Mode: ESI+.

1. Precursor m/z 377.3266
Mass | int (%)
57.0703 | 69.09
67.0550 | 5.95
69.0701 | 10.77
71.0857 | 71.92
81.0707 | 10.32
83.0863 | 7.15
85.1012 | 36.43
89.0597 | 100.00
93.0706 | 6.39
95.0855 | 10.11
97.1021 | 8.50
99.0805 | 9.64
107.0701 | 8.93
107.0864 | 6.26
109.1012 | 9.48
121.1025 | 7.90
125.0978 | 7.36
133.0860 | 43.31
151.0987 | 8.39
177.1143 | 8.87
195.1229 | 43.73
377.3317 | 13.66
C21H45O5+; most likely C21H44O5 as [M+H]+. No structure assigned. Likely class: Organooxygen compounds. Confidence 0.94. tR 327 s.
Fragment ions: 57.0703: C4H9+; 67.0550: C5H7+; 69.0701: C5H9+; 71.0857: C5H11+; 81.0707: C6H9+; 83.0863: C6H11+; 85.1012: C6H13+; 93.0706: C7H9+; 95.0855: C7H11+; 97.1021: C7H13+; 99.0805: C6H11O+; 107.0701: C4H11O3+; 107.0864: C8H11+; 109.1012: C8H13+; 195.1229: C8H19O5+
Candidates for C21H44O5 [M+H]+, with the chance of each: 2-[2-[2-(2-tridecoxyethoxy)ethoxy]ethoxy]ethanol, CCCCCCCCCCCCCOCCOCCOCCOCCO: 0.32; something else: 0.68

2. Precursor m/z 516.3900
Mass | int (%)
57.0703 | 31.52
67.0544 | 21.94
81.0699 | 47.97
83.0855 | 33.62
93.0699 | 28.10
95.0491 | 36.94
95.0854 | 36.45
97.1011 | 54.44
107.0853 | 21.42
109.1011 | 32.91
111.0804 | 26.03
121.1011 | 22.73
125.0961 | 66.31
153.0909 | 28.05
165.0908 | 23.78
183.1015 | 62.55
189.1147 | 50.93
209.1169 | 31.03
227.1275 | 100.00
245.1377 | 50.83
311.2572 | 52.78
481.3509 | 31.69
Composition C28H54NO7+; not identified further. Likely class: Glycerolipids. Confidence 0.97. tR 335 s.
Fragment ions: 57.0703: C4H9+; 67.0544: C5H7+; 81.0699: C6H9+; 83.0855: C6H11+; 93.0699: C7H9+; 95.0491: C6H7O+; 95.0854: C7H11+; 97.1011: C7H13+; 107.0853: C8H11+; 109.1011: C8H13+; 111.0804: C7H11O+; 121.1011: C9H13+; 153.0909: C9H13O2+; 165.0908: C10H13O2+; 183.1015: C10H15O3+; 189.1147: C12H15NO+•; 209.1169: C12H17O3+; 227.1275: C12H19O4+; 245.1377: C12H21O5+; 311.2572: C19H35O3+; 481.3509: C28H49O6+ (loss of H2O + NH3)

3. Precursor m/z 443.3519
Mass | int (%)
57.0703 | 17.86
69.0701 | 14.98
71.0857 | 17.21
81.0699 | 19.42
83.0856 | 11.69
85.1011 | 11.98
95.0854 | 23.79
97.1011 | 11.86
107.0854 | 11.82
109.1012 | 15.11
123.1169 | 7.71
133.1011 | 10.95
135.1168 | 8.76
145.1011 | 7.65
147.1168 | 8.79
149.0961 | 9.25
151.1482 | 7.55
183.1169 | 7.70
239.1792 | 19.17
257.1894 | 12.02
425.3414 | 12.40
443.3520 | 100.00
Composition C29H47O3+; not identified further. Confidence 1.00. tR 335 s.
Fragment ions: 57.0703: C4H9+; 69.0701: C5H9+; 71.0857: C5H11+; 81.0699: C6H9+; 83.0856: C6H11+; 85.1011: C6H13+; 95.0854: C7H11+; 97.1011: C7H13+; 107.0854: C8H11+; 109.1012: C8H13+; 123.1169: C9H15+; 133.1011: C10H13+; 135.1168: C10H15+; 145.1011: C11H13+; 147.1168: C11H15+; 149.0961: C10H13O+; 151.1482: C11H19+; 183.1169: C14H15+; 239.1792: C18H23+; 257.1894: C18H25O+; 425.3414: C29H45O2+ (loss of H2O); 443.3520: precursor

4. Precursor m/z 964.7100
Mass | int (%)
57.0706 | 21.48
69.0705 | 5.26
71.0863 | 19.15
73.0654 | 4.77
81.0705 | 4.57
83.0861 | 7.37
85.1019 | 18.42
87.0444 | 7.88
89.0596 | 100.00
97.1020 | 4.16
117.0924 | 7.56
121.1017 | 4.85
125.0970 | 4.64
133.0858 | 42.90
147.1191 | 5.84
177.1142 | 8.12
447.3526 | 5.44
C48H102NO17+; most likely C48H98O17 as [M+NH4]+. No structure assigned. Confidence 0.93. tR 346 s.
Fragment ions: 57.0706: C4H9+; 69.0705: C5H9+; 71.0863: C5H11+; 73.0654: C4H9O+; 81.0705: C6H9+; 83.0861: C6H11+; 85.1019: C6H13+; 87.0444: C4H7O2+; 89.0596: C4H9O2+; 97.1020: C7H13+; 121.1017: C9H13+; 133.0858: C6H13O3+
Candidates for C48H98O17 [M+NH4]+, with the chance of each: CCCCCCCCCCCCCCCCOCCOCCOCCOCCOCCOCCOCCOCCOCCOCCOCCOCCOCCOCCOCCOCCO: 0.30; something else: 0.70

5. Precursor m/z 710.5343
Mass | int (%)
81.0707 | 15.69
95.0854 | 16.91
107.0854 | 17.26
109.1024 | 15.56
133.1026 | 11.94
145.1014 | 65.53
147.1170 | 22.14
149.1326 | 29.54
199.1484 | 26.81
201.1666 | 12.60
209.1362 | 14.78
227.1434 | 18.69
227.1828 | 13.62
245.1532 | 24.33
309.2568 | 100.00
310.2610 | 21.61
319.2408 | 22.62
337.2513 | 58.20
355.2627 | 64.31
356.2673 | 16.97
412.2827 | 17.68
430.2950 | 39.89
C44H72NO6+; most likely C44H71NO6 as [M+H]+. No structure assigned. Likely class: Steroids and steroid derivatives. Confidence 0.93. tR 368 s.
Fragment ions: 81.0707: C6H9+; 95.0854: C7H11+; 107.0854: C8H11+; 145.1014: C11H13+; 147.1170: C11H15+; 149.1326: C11H17+; 199.1484: C15H19+; 227.1434: C16H19O+; 245.1532: C16H21O2+; 309.2568: C23H33+; 319.2408: C24H31+; 337.2513: C24H33O+; 355.2627: C24H35O2+; 412.2827: C26H38NO3+; 430.2950: C26H40NO4+
Candidates for C44H71NO6 [M+H]+, with the chance of each: CCCCCC=CCC=CCCCCCCCC(=O)OC1CCC2(C)C(CCC3C2CC(=O)C2(C)C(C(C)CCC(=O)NCC(=O)O)CCC32)C1 (in silico): 0.20; something else: 0.80

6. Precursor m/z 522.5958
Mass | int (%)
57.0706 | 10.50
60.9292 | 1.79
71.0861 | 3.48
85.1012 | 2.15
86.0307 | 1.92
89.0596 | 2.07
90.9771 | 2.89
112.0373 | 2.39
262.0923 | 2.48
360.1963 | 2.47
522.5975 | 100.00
Composition C36H76N+; not identified further. Likely class: Organonitrogen compounds. Confidence 1.00. tR 387 s.
Fragment ions: 57.0706: C4H9+; 71.0861: C5H11+; 85.1012: C6H13+; 522.5975: precursor

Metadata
Organism: Homo sapiens
Acquired on: Q Exactive
Preparation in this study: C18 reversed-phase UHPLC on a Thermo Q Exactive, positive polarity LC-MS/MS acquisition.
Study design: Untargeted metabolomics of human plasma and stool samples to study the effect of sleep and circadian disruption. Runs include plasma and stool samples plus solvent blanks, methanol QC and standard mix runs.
Material: feces
Method: C18 RP-UHPLC, positive mode, Q Exactive
Data set: ONR HumanStudy
Tags: Sleep
Repository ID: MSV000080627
